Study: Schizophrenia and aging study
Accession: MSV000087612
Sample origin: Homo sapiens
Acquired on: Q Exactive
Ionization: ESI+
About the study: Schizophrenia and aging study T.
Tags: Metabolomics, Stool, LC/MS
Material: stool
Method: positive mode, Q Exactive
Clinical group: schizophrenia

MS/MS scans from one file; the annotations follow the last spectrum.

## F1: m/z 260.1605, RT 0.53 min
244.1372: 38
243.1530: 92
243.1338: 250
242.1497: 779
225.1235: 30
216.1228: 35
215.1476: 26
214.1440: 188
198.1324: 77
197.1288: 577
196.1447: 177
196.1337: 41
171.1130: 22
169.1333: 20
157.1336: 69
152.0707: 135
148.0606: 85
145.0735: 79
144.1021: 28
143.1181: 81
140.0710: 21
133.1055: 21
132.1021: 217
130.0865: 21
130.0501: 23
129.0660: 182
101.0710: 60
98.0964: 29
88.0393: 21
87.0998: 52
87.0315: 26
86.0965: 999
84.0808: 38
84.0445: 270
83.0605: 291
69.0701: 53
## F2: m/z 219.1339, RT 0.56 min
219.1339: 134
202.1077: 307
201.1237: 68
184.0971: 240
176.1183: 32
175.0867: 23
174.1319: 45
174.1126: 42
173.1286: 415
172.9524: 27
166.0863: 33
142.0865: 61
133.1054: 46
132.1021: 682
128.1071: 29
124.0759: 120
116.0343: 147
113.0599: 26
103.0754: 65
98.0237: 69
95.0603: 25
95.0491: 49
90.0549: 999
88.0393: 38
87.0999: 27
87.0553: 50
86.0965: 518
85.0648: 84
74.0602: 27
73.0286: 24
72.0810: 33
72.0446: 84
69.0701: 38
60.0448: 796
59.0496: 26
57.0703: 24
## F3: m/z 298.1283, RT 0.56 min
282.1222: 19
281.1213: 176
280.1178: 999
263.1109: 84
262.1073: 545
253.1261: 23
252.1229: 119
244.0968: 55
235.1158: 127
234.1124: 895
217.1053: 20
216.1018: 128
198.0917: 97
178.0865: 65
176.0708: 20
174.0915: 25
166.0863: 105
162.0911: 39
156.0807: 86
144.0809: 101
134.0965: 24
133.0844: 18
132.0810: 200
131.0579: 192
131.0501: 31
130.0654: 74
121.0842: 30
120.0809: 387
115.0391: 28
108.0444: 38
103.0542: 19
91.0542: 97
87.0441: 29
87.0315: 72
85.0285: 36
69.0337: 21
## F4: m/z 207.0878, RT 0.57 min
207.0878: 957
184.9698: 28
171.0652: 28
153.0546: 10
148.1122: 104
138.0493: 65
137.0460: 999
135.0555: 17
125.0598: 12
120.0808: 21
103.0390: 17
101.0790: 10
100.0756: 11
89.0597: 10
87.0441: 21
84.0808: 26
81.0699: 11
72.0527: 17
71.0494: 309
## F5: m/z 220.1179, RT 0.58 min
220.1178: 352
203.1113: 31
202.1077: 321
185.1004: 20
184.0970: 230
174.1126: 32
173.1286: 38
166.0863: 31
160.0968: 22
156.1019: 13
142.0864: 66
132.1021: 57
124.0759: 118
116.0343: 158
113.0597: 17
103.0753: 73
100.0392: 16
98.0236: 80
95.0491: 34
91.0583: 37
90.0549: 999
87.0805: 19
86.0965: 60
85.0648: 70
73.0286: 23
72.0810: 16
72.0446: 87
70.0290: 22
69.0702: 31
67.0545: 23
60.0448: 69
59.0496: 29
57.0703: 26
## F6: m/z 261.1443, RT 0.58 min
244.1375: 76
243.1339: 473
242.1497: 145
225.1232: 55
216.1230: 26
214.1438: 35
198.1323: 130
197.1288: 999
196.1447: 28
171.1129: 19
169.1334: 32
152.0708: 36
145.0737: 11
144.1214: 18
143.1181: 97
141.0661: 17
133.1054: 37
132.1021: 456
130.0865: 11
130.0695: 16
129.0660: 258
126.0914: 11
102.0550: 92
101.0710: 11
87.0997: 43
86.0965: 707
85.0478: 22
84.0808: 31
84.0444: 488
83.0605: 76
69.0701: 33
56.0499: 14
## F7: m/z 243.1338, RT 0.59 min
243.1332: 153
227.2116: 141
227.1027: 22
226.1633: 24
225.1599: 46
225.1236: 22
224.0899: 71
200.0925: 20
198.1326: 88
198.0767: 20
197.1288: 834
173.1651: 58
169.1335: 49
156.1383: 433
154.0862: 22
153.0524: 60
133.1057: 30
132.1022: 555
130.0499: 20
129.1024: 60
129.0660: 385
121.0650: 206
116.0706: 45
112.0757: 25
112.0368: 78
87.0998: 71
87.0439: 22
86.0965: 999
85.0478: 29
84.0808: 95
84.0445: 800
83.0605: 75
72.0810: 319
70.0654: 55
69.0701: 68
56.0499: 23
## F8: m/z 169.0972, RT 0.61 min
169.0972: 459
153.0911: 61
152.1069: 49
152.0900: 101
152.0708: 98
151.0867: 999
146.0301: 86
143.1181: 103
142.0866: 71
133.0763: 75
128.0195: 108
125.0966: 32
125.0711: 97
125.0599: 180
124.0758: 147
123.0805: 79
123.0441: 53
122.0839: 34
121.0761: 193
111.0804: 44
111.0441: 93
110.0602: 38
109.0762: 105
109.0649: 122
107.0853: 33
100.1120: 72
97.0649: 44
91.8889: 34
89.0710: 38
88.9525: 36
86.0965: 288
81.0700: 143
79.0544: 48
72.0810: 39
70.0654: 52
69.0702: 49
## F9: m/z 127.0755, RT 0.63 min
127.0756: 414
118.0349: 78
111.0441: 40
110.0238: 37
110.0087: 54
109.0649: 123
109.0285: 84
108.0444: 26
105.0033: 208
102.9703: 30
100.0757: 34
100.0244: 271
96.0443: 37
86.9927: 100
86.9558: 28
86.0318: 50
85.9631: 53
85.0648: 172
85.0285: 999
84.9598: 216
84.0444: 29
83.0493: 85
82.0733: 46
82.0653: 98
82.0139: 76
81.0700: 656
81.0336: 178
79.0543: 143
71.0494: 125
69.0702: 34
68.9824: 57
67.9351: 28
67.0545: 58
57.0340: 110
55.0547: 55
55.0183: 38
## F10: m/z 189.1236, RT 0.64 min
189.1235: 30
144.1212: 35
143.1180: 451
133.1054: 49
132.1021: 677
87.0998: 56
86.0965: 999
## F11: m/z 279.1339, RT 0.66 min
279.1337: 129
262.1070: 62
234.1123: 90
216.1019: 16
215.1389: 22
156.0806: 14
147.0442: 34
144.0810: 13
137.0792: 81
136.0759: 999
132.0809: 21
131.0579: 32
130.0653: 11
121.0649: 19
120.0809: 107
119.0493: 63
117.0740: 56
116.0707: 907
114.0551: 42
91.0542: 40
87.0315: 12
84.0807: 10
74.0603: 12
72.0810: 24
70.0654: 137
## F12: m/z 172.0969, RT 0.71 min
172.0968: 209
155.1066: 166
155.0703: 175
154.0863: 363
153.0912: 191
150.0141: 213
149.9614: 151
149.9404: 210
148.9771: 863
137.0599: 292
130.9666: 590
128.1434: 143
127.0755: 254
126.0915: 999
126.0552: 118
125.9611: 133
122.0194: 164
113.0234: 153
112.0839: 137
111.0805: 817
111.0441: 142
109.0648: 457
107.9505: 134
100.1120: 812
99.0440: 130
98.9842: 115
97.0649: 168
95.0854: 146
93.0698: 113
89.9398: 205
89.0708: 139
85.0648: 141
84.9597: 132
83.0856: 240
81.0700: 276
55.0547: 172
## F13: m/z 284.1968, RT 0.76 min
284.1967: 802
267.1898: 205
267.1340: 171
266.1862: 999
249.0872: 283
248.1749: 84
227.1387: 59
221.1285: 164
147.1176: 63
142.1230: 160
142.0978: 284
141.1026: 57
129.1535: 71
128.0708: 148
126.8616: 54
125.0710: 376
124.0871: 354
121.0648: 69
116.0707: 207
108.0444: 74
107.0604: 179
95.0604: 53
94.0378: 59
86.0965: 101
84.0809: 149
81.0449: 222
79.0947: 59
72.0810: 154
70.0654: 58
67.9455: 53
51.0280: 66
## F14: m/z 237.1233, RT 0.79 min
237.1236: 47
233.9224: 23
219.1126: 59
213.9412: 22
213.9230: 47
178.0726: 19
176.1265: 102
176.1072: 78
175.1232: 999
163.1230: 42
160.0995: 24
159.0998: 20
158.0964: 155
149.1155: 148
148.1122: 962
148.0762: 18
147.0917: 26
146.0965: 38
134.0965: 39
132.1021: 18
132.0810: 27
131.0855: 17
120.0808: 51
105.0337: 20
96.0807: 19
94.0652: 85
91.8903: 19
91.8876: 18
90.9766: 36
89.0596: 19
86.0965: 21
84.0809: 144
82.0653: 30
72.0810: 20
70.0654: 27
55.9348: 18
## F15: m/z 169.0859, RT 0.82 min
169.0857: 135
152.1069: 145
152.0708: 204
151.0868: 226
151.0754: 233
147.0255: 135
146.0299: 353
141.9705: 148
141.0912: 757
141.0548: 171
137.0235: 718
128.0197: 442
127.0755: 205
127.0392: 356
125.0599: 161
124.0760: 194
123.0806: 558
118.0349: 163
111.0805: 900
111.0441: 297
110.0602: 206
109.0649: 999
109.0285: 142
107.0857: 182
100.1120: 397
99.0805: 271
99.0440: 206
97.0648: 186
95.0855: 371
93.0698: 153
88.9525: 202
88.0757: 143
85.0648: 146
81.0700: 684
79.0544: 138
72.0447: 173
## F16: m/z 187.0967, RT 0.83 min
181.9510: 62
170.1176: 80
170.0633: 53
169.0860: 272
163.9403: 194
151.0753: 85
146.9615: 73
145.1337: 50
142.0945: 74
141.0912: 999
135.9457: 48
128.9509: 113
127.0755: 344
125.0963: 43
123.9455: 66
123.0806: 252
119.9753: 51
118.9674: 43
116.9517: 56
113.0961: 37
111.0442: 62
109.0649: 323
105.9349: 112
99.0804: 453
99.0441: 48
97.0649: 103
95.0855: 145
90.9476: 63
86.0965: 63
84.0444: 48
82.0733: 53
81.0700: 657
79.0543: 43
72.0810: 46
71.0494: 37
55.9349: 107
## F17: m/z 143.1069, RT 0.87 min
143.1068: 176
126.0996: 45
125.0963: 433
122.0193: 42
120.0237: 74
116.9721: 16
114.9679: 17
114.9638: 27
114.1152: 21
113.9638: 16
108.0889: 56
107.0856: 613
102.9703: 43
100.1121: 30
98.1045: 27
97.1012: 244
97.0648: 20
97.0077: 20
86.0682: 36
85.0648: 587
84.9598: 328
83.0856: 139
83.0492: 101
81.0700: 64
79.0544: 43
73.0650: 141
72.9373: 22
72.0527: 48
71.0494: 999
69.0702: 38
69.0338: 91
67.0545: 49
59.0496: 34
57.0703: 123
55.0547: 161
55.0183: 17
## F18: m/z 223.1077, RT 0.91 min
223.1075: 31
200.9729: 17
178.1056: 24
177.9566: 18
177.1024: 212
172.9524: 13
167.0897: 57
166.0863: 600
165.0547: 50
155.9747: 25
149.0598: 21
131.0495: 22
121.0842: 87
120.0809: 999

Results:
F1 (260.1605): Likely formula C11H21N3O4 ([M+H]+, ion C11H22N3O4+). Class: Carboxylic acids and derivatives.
Candidates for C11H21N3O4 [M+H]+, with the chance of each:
Gln-Ile, CCC(C)C(NC(=O)C(N)CCC(N)=O)C(=O)O, p=10%
Gln-Leu, CC(C)CC(NC(=O)C(N)CCC(N)=O)C(=O)O, p=6%
none of these, p=84%
Assigned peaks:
m/z 69.0701 C5H9+
m/z 83.0605 C4H7N2+
m/z 84.0445 C4H6NO+
m/z 86.0965 C5H12N+
m/z 101.0710 C4H9N2O+
m/z 129.0660 C5H9N2O2+
m/z 132.1021 C6H14NO2+
m/z 143.1181 C7H15N2O+
m/z 148.0606 C5H10NO4+
m/z 152.0707 C8H10NO2+
m/z 157.1336 C8H17N2O+
m/z 196.1447 C10H18N3O+ (CH2O2 + H2O lost)
m/z 197.1288 C10H17N2O2+ (CH5NO2 lost)
m/z 242.1497 C11H20N3O3+ (H2O lost)
m/z 243.1338 C11H19N2O4+ (NH3 lost)
F2 (219.1339): Likely formula C9H18N2O4 ([M+H]+, ion C9H19N2O4+). Class: Carboxylic acids and derivatives.
Candidates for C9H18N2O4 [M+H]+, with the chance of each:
Pantothenamide, CC(C)(CO)C(O)C(=O)NCCC(N)=O, p=47%
CC(C)(CN)C(O)C(=O)NCCC(=O)O, p=4%
none of these, p=49%
Assigned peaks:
m/z 60.0448 C2H6NO+
m/z 72.0446 C3H6NO+
m/z 85.0648 C5H9O+
m/z 86.0965 C5H12N+
m/z 87.0553 C3H7N2O+
m/z 90.0549 C3H8NO2+
m/z 95.0491 C6H7O+
m/z 98.0237 C4H4NO2+
m/z 103.0754 C5H11O2+
m/z 116.0343 C4H6NO3+
m/z 124.0759 C7H10NO+ (C2H9NO3 lost)
m/z 132.1021 C6H14NO2+ (C3H5NO2 lost)
m/z 142.0865 C7H12NO2+ (C2H7NO2 lost)
m/z 173.1286 C8H17N2O2+ (CH2O2 lost)
m/z 174.1126 C8H16NO3+ (CH3NO lost)
m/z 184.0971 C9H14NO3+ (H2O + NH3 lost)
m/z 201.1237 C9H17N2O3+ (H2O lost)
m/z 202.1077 C9H16NO4+ (NH3 lost)
m/z 219.1339 precursor
F3 (298.1283): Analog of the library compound (O=CC(NC(Cc1ccccc1)C(=O)O)C(O)C(O)C(O)CO); mass difference -30.0106, -CH2O. Likely C14H19NO6, observed as [M+H]+. The formula is firmer than the structure.
Assigned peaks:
m/z 69.0337 C4H5O+
m/z 85.0285 C4H5O2+
m/z 87.0441 C4H7O2+
m/z 91.0542 C7H7+
m/z 103.0542 C8H7+
m/z 120.0809 C8H10N+
m/z 130.0654 C9H8N+
m/z 131.0501 C9H7O+
m/z 132.0810 C9H10N+
m/z 144.0809 C10H10N+
m/z 156.0807 C11H10N+
m/z 162.0911 C10H12NO+
m/z 166.0863 C9H12NO2+
m/z 174.0915 C11H12NO+
m/z 178.0865 C10H12NO2+
m/z 198.0917 C13H12NO+
m/z 216.1018 C13H14NO2+ (CH6O4 lost)
m/z 234.1124 C13H16NO3+ (CH2O2 + H2O lost)
m/z 244.0968 C14H14NO3+ (3 H2O lost)
m/z 252.1229 C13H18NO4+ (CH2O2 lost)
m/z 262.1073 C14H16NO4+ (2 H2O lost)
m/z 280.1178 C14H18NO5+ (H2O lost)
F4 (207.0878): Likely formula C9H10N4O2 ([M+H]+, ion C9H11N4O2+). Class: Imidazopyrimidines.
Candidates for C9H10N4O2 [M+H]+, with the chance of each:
CC(=O)CCn1cnc2c(=O)[nH]cnc21 (in silico), p=13%
CC(=O)CCn1cnc2nc[nH]c(=O)c21 (in silico), p=7%
9-(oxolan-2-yl)-1H-purin-6-one, O=c1[nH]cnc2c1ncn2C1CCCO1, p=4%
none of these, p=76%
Assigned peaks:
m/z 71.0494 C4H7O+
m/z 137.0460 C5H5N4O+ (C4H6O lost)
m/z 207.0878 precursor
F5 (220.1179): [M+H]+, C9H17NO5, CC(C)(CO)C(O)C(=O)NCCC(=O)O, pantothenic acid [level 2]. (Organic oxygen compounds / Organooxygen compounds).
Assigned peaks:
m/z 57.0703 C4H9+
m/z 59.0496 C3H7O+
m/z 67.0545 C5H7+
m/z 69.0702 C5H9+
m/z 70.0290 C3H4NO+
m/z 72.0446 C3H6NO+
m/z 73.0286 C3H5O2+
m/z 85.0648 C5H9O+
m/z 86.0965 C5H12N+
m/z 87.0805 C5H11O+
m/z 90.0549 C3H8NO2+
m/z 95.0491 C6H7O+
m/z 98.0236 C4H4NO2+
m/z 100.0392 C4H6NO2+
m/z 103.0753 C5H11O2+ from *C(O)C(C)(C)CO
m/z 113.0597 C6H9O2+
m/z 116.0343 C4H6NO3+ from *C(=O)NCCC(=O)O
m/z 124.0759 C7H10NO+ (C2H8O4 lost)
m/z 142.0864 C7H12NO2+ (C2H6O3 lost)
m/z 156.1019 C8H14NO2+ (CH2O2 + H2O lost)
m/z 160.0968 C7H14NO3+ from *CNC(=O)C(O)C(C)(C)CO
m/z 166.0863 C9H12NO2+ (3 H2O lost)
m/z 174.1126 C8H16NO3+ (CH2O2 lost)
m/z 184.0970 C9H14NO3+ (2 H2O lost)
m/z 202.1077 C9H16NO4+ (H2O lost)
m/z 220.1178 precursor
F6 (261.1443): Likely formula C11H20N2O5 ([M+H]+, ion C11H21N2O5+). Class: Carboxylic acids and derivatives.
Candidates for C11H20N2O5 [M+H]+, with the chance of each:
glutamylisoleucine, CCC(C)C(NC(=O)C(N)CCC(=O)O)C(=O)O, p=43%
Glu-Leu, CC(C)CC(NC(=O)C(N)CCC(=O)O)C(=O)O, p=3%
gamma-Glu-Ile, CCC(C)C(NC(=O)CCC(N)C(=O)O)C(=O)O, p=3%
none of these, p=51%
Assigned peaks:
m/z 83.0605 C4H7N2+
m/z 84.0444 C4H6NO+
m/z 86.0965 C5H12N+
m/z 102.0550 C4H8NO2+
m/z 129.0660 C5H9N2O2+
m/z 132.1021 C6H14NO2+
m/z 143.1181 C7H15N2O+
m/z 197.1288 C10H17N2O2+ (CH2O2 + H2O lost)
m/z 225.1232 C11H17N2O3+ (2 H2O lost)
m/z 243.1339 C11H19N2O4+ (H2O lost)
F7 (243.1338): Composition C11H19N2O4+; not identified further. Class: Carboxylic acids and derivatives.
Assigned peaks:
m/z 69.0701 C5H9+
m/z 70.0654 C4H8N+
m/z 72.0810 C4H10N+
m/z 83.0605 C4H7N2+
m/z 84.0445 C4H6NO+
m/z 84.0808 C5H10N+
m/z 86.0965 C5H12N+
m/z 116.0706 C5H10NO2+
m/z 121.0650 C8H9O+
m/z 129.0660 C5H9N2O2+
m/z 129.1024 C6H13N2O+
m/z 132.1022 C6H14NO2+
m/z 156.1383 C9H18NO+ (C2HNO3 lost)
m/z 169.1335 C9H17N2O+ (C2H2O3 lost)
m/z 197.1288 C10H17N2O2+ (CH2O2 lost)
m/z 243.1332 precursor
F8 (169.0972): Likely formula C8H12N2O2 ([M+H]+, ion C8H13N2O2+). Class: Diazines.
Candidates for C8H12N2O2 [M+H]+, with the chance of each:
2-[5-(2-hydroxyethyl)pyrazin-2-yl]ethanol, OCCc1cnc(CCO)cn1, p=10%
none of these, p=90%
Assigned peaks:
m/z 69.0702 C5H9+
m/z 70.0654 C4H8N+ (C4H5NO2 lost)
m/z 79.0544 C6H7+ (C2H6N2O2 lost)
m/z 81.0700 C6H9+ (C2H4N2O2 lost)
m/z 86.0965 C5H12N+ (C3HNO2 lost)
m/z 97.0649 C6H9O+ (C2H4N2O lost)
m/z 109.0649 C7H9O+ (CH4N2O lost)
m/z 109.0762 C6H9N2+ (C2H4O2 lost)
m/z 111.0441 C6H7O2+ (C2H6N2 lost)
m/z 111.0804 C7H11O+ (CH2N2O lost)
m/z 121.0761 C7H9N2+ (CH4O2 lost)
m/z 123.0441 C7H7O2+ (CH6N2 lost)
m/z 124.0758 C7H10NO+ (CH3NO lost)
m/z 125.0599 C7H9O2+ (CH4N2 lost)
m/z 125.0711 C6H9N2O+ (C2H4O lost)
m/z 133.0763 C8H9N2+ (2 H2O lost)
m/z 142.0866 C7H12NO2+ (HCN lost)
m/z 151.0867 C8H11N2O+ (H2O lost)
m/z 152.0708 C8H10NO2+ (NH3 lost)
m/z 169.0972 precursor
F9 (127.0755): Composition C7H11O2+; not identified further.
Assigned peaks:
m/z 55.0547 C4H7+ (C3H4O2 lost)
m/z 57.0340 C3H5O+ (C4H6O lost)
m/z 67.0545 C5H7+ (C2H4O2 lost)
m/z 71.0494 C4H7O+ (C3H4O lost)
m/z 79.0543 C6H7+ (CH4O2 lost)
m/z 81.0336 C5H5O+ (C2H6O lost)
m/z 81.0700 C6H9+ (CH2O2 lost)
m/z 83.0493 C5H7O+ (C2H4O lost)
m/z 85.0285 C4H5O2+ (C3H6 lost)
m/z 85.0648 C5H9O+ (C2H2O lost)
m/z 109.0649 C7H9O+ (H2O lost)
m/z 127.0756 precursor
F10 (189.1236): Likely formula C8H16N2O3 ([M+H]+, ion C8H17N2O3+). Class: Carboxylic acids and derivatives.
Candidates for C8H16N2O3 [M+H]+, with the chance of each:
Gly-Ile, CCC(C)C(NC(=O)CN)C(=O)O, p=15%
Gly-Leu, CC(C)CC(NC(=O)CN)C(=O)O, p=12%
none of these, p=73%
Assigned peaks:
m/z 86.0965 C5H12N+
m/z 132.1021 C6H14NO2+ (C2H3NO lost)
m/z 143.1180 C7H15N2O+ (CH2O2 lost)
m/z 189.1235 precursor
F11 (279.1339): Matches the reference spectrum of tyrosyl-proline. Formula C14H18N2O4, ion [M+H]+, structure NC(Cc1ccc(O)cc1)C(=O)N1CCCC1C(=O)O. Belongs to Organic acids and derivatives > Carboxylic acids and derivatives.
Assigned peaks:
m/z 70.0654 C4H8N+ pyrrolinium (proline/pyrrolidine immonium)
m/z 72.0810 C4H10N+
m/z 84.0807 C5H10N+
m/z 91.0542 C7H7+ benzyl/tropylium
m/z 114.0551 C5H8NO2+ from *N1CCCC1C(=O)O
m/z 116.0707 C5H10NO2+ from *N1CCCC1C(=O)O
m/z 119.0493 C8H7O+
m/z 120.0809 C8H10N+ phenylalanine immonium
m/z 121.0649 C8H9O+
m/z 130.0653 C9H8N+
m/z 132.0809 C9H10N+
m/z 136.0759 C8H10NO+ tyrosine immonium
m/z 144.0810 C10H10N+
m/z 147.0442 C9H7O2+
m/z 156.0806 C11H10N+
m/z 216.1019 C13H14NO2+ (CH5NO2 lost)
m/z 234.1123 C13H16NO3+ (CH3NO lost)
m/z 262.1070 C14H16NO4+ (NH3 lost)
m/z 279.1337 precursor
F12 (172.0969): Composition C8H14NO3+; not identified further.
Assigned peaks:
m/z 55.0547 C4H7+
m/z 81.0700 C6H9+ (C2H5NO3 lost)
m/z 83.0856 C6H11+ (C2H3NO3 lost)
m/z 85.0648 C5H9O+ (C3H5NO2 lost)
m/z 93.0698 C7H9+ (CH5NO3 lost)
m/z 95.0854 C7H11+ (CH3NO3 lost)
m/z 97.0649 C6H9O+ (C2H5NO2 lost)
m/z 99.0440 C5H7O2+ (C3H7NO lost)
m/z 100.1120 C6H14N+ (C2O3 lost)
m/z 109.0648 C7H9O+ (CH5NO2 lost)
m/z 111.0441 C6H7O2+ (C2H7NO lost)
m/z 111.0805 C7H11O+ (CH3NO2 lost)
m/z 113.0234 C5H5O3+ (C3H9N lost)
m/z 126.0552 C6H8NO2+ (C2H6O lost)
m/z 126.0915 C7H12NO+ (CH2O2 lost)
m/z 127.0755 C7H11O2+ (CH3NO lost)
m/z 137.0599 C8H9O2+ (H2O + NH3 lost)
m/z 154.0863 C8H12NO2+ (H2O lost)
m/z 155.0703 C8H11O3+ (NH3 lost)
m/z 172.0968 precursor
F13 (284.1968): Likely formula C14H25N3O3 ([M+H]+, ion C14H26N3O3+).
Candidates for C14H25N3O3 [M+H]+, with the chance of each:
O=C(CCCCCCCO)NC(CO)Cc1cnc[nH]1 (in silico), p=6%
CCC(O)CCCCC(=O)NC(CO)Cc1cnc[nH]1 (in silico), p=5%
none of these, p=89%
Assigned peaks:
m/z 70.0654 C4H8N+
m/z 72.0810 C4H10N+
m/z 81.0449 C4H5N2+
m/z 84.0809 C5H10N+
m/z 86.0965 C5H12N+
m/z 95.0604 C5H7N2+
m/z 107.0604 C6H7N2+
m/z 108.0444 C6H6NO+
m/z 116.0707 C5H10NO2+
m/z 121.0648 C8H9O+
m/z 124.0871 C6H10N3+
m/z 125.0710 C6H9N2O+
m/z 128.0708 C6H10NO2+
m/z 141.1026 C7H13N2O+
m/z 142.0978 C6H12N3O+
m/z 142.1230 C8H16NO+
m/z 147.1176 C11H15+
m/z 221.1285 C12H17N2O2+ (C2H9NO lost)
m/z 227.1387 C11H19N2O3+ (C3H7N lost)
m/z 266.1862 C14H24N3O2+ (H2O lost)
m/z 284.1967 precursor
F14 (237.1233): Composition C12H17N2O3+; not identified further.
Candidates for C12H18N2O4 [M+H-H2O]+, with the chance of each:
pyrraline, NC(CCCCn1c(C=O)ccc1CO)C(=O)O, p=25%
none of these, p=75%
Assigned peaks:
m/z 84.0809 C5H10N+
m/z 94.0652 C6H8N+
m/z 120.0808 C8H10N+
m/z 148.1122 C10H14N+ (C2H3NO3 lost)
m/z 158.0964 C11H12N+ (CH5NO3 lost)
m/z 163.1230 C10H15N2+ (C2H2O3 lost)
m/z 175.1232 C11H15N2+ (CH2O3 lost)
m/z 176.1072 C11H14NO+ (CH3NO2 lost)
m/z 219.1126 C12H15N2O2+ (H2O lost)
m/z 237.1236 precursor
F15 (169.0859): Composition C9H13O3+; not identified further.
Candidates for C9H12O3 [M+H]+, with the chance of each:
CC12CCC(=O)C1CC(=O)OC2, p=20%
methylhexahydrophthalic anhydride, CC12CCCCC1C(=O)OC2=O, p=19%
1,2-dimethyl-6-oxabicyclo[3.2.1]octane-4,7-dione, CC1CC(=O)C2CC1(C)C(=O)O2, p=3%
none of these, p=58%
Assigned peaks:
m/z 79.0544 C6H7+ (C3H6O3 lost)
m/z 81.0700 C6H9+ (C3H4O3 lost)
m/z 85.0648 C5H9O+ (C4H4O2 lost)
m/z 93.0698 C7H9+ (C2H4O3 lost)
m/z 95.0855 C7H11+ (C2H2O3 lost)
m/z 97.0648 C6H9O+ (C3H4O2 lost)
m/z 99.0440 C5H7O2+ (C4H6O lost)
m/z 99.0805 C6H11O+ (C3H2O2 lost)
m/z 107.0857 C8H11+ (CH2O3 lost)
m/z 109.0285 C6H5O2+ (C3H8O lost)
m/z 109.0649 C7H9O+ (C2H4O2 lost)
m/z 111.0441 C6H7O2+ (C3H6O lost)
m/z 111.0805 C7H11O+ (C2H2O2 lost)
m/z 123.0806 C8H11O+ (CH2O2 lost)
m/z 125.0599 C7H9O2+ (C2H4O lost)
m/z 127.0392 C6H7O3+ (C3H6 lost)
m/z 127.0755 C7H11O2+ (C2H2O lost)
m/z 141.0548 C7H9O3+ (C2H4 lost)
m/z 141.0912 C8H13O2+ (CO lost)
m/z 151.0754 C9H11O2+ (H2O lost)
m/z 169.0857 precursor
F16 (187.0967): Likely formula C9H14O4 ([M+H]+, ion C9H15O4+).
Assigned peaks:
m/z 79.0543 C6H7+
m/z 81.0700 C6H9+
m/z 95.0855 C7H11+ (C2H4O4 lost)
m/z 97.0649 C6H9O+ (C3H6O3 lost)
m/z 99.0441 C5H7O2+ (C4H8O2 lost)
m/z 99.0804 C6H11O+ (C3H4O3 lost)
m/z 109.0649 C7H9O+ (C2H6O3 lost)
m/z 111.0442 C6H7O2+ (C3H8O2 lost)
m/z 123.0806 C8H11O+ (CH2O2 + H2O lost)
m/z 125.0963 C8H13O+ (CH2O3 lost)
m/z 127.0755 C7H11O2+ (C2H4O2 lost)
m/z 141.0912 C8H13O2+ (CH2O2 lost)
m/z 151.0753 C9H11O2+ (2 H2O lost)
m/z 169.0860 C9H13O3+ (H2O lost)
F17 (143.1069): Composition C8H15O2+; not identified further.
Assigned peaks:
m/z 55.0547 C4H7+ (C4H8O2 lost)
m/z 57.0703 C4H9+ (C4H6O2 lost)
m/z 67.0545 C5H7+ (C3H8O2 lost)
m/z 69.0338 C4H5O+ (C4H10O lost)
m/z 71.0494 C4H7O+ (C4H8O lost)
m/z 73.0650 C4H9O+ (C4H6O lost)
m/z 79.0544 C6H7+ (C2H8O2 lost)
m/z 81.0700 C6H9+ (C2H6O2 lost)
m/z 83.0492 C5H7O+ (C3H8O lost)
m/z 83.0856 C6H11+ (C2H4O2 lost)
m/z 85.0648 C5H9O+ (C3H6O lost)
m/z 97.1012 C7H13+ (CH2O2 lost)
m/z 107.0856 C8H11+ (2 H2O lost)
m/z 125.0963 C8H13O+ (H2O lost)
m/z 143.1068 precursor
F18 (223.1077): Neutral formula C11H14N2O3 ([M+H]+); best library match Glycyl-L-phenylalanine, SMILES NCC(=O)NC(Cc1ccccc1)C(=O)O. Belongs to Organic acids and derivatives > Carboxylic acids and derivatives.
Assigned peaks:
m/z 120.0809 C8H10N+ phenylalanine immonium
m/z 131.0495 C9H7O+ (C2H8N2O2 lost)
m/z 149.0598 C9H9O2+ from *C(Cc1ccccc1)C(=O)O
m/z 165.0547 C9H9O3+ (C2H6N2 lost)
m/z 166.0863 C9H12NO2+ from *NC(Cc1ccccc1)C(=O)O
m/z 177.1024 C10H13N2O+ (CH2O2 lost)
m/z 223.1075 precursor
